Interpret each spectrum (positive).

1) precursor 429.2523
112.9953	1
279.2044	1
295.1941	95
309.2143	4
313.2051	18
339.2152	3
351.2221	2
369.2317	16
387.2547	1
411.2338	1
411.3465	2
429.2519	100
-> Unknown. Retention time: 2.8 min.

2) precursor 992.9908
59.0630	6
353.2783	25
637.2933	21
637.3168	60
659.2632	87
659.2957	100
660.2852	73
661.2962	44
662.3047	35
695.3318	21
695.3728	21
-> No annotation. Retention time: 2.8 min.

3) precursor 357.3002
57.0732	4
59.0617	4
67.0591	3
69.0713	7
81.0707	6	C6H9+
83.0871	5
93.0701	5	C7H9+
95.0860	9	C7H11+
97.0639	2	C6H9O+
97.1013	3	C7H13+
109.1014	9	C8H13+
111.1181	4	C8H15+
121.0998	20
123.1171	4	C9H15+
125.1309	2
135.1155	14
139.1094	4
149.1317	7	C11H17+
151.1483	5	C11H19+
163.1517	2
177.1662	6
247.2417	42	C18H31+ (loss of C3H10O4)
254.1431	3
256.9681	3
265.2509	80
283.2635	15	C18H35O2+ (loss of C3H6O2)
339.2899	99	C21H39O3+ (loss of H2O)
357.3001	100	C21H41O4+ precursor
-> [M+H]+ of MG 18:1, C21H40O4; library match, given at the level the spectrum supports. Retention time: 3.0 min.

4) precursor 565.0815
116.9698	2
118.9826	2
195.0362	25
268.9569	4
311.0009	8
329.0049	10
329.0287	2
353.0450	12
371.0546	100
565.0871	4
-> Unknown. Retention time: 3.1 min.

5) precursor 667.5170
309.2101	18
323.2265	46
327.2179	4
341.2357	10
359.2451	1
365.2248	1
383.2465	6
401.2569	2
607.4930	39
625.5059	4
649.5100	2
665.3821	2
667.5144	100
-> Not annotated. Retention time: 3.3 min.

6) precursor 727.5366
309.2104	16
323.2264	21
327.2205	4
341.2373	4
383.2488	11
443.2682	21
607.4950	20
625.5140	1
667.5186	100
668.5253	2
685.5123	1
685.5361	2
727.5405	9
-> Not annotated. Retention time: 3.3 min.

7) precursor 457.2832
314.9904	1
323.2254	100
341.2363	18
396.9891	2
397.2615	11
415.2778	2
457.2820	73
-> No confident match or formula. Retention time: 3.6 min.

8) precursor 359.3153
57.0732	8
67.0566	2
69.0724	2
71.0882	7
81.0717	4
83.0872	2
85.1030	5
95.0869	7	C7H11+
97.1019	3	C7H13+
109.1025	4	C8H13+
111.1177	1	C8H15+
123.1180	4	C9H15+
137.1334	2	C10H17+
151.1490	1	C11H19+
249.2574	4	C18H33+ (loss of C3H10O4)
267.2684	34	C18H35O+ (loss of C3H8O3)
285.2796	10	C18H37O2+ (loss of C3H6O2)
340.2159	1
341.3054	100	C21H41O3+ (loss of H2O)
359.3159	28	C21H43O4+ precursor
-> [M+H]+ of C21H42O4. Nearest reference: MG 18:0; the fit is partial. Retention time: 3.8 min.

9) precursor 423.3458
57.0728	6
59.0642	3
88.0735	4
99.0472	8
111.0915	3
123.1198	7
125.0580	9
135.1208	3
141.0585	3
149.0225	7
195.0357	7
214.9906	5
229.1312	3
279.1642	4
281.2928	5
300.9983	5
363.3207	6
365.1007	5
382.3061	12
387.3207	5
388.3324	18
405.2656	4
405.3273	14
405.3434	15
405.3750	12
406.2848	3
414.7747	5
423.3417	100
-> Unknown. Retention time: 4.0 min.

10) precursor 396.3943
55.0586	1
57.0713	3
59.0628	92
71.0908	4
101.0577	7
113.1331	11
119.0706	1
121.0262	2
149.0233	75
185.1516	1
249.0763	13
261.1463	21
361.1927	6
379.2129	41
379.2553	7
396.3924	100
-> Unassigned. Retention time: 4.3 min.

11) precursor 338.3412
55.0572	3
57.0725	3
69.0718	4
71.0873	2
81.0709	2	C6H9+
83.0868	4	C6H11+
95.0865	3	C7H11+
97.1019	4	C7H13+
100.0762	1	C5H10NO+
109.1018	2	C8H13+
111.0813	1	C7H11O+
111.1174	2	C8H15+
114.0917	2	C6H12NO+
121.1019	3	C9H13+
123.1174	2	C9H15+
125.0960	2	C8H13O+
128.1067	2	C7H14NO+
135.1169	4	C10H15+
139.1115	1	C9H15O+ (loss of C13H29N)
149.1324	3	C11H17+ (loss of C11H27NO)
163.1477	2	C12H19+ (loss of C10H25NO)
177.1635	2	C13H21+ (loss of C9H23NO)
226.2163	1	C14H28NO+ (loss of C8H16)
268.2642	2
282.2789	1
303.3045	14	C22H39+ (loss of H2O + NH3)
321.3146	24	C22H41O+ (loss of NH3)
338.3412	100	C22H44NO+ precursor
-> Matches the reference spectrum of FA 22:1 amide: C22H43NO, ion [M+H]+. Retention time: 4.6 min.

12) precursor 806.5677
86.0982	2
125.0005	4	C2H6O4P+
166.0631	1
184.0733	35	C5H15NO4P+
184.8506	2
184.8654	1
184.9629	2
185.0683	2
185.1686	1
478.3268	1
496.3388	3	C24H51NO7P+
550.3278	1
568.3369	1
623.5001	1
803.9789	9
806.5642	100	C46H81NO8P+ precursor
-> Level 3: PC 38:6 | C46H80NO8P | [M+H]+. Retention time: 6.2 min.

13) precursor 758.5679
86.0977	2	C5H12N+
125.0002	5	C2H6O4P+
166.0628	1
184.0730	38	C5H15NO4P+
184.8513	2
184.8644	2
184.9618	3
185.0678	3
185.1682	3
478.3263	1
496.3388	5	C24H51NO7P+
502.3279	2	C26H49NO6P+
520.3332	1
575.5026	2	C37H67O4+ (loss of C5H14NO4P)
756.1328	11
758.5624	100	C42H81NO8P+ precursor
-> phosphatidylcholine; PC 34:2; C42H80NO8P; [M+H]+. Retention time: 6.3 min.

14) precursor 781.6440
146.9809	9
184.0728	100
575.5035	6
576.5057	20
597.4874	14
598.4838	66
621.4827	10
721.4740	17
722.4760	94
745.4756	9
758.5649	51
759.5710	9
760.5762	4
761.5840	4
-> Unknown. Retention time: 6.3 min.

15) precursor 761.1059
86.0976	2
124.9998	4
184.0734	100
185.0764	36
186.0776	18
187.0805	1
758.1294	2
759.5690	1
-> Not annotated. Retention time: 6.4 min.

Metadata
Organism: Homo sapiens
Clinical group: healthy control
Material: fasted plasma
Method: positive mode QTOF
Project: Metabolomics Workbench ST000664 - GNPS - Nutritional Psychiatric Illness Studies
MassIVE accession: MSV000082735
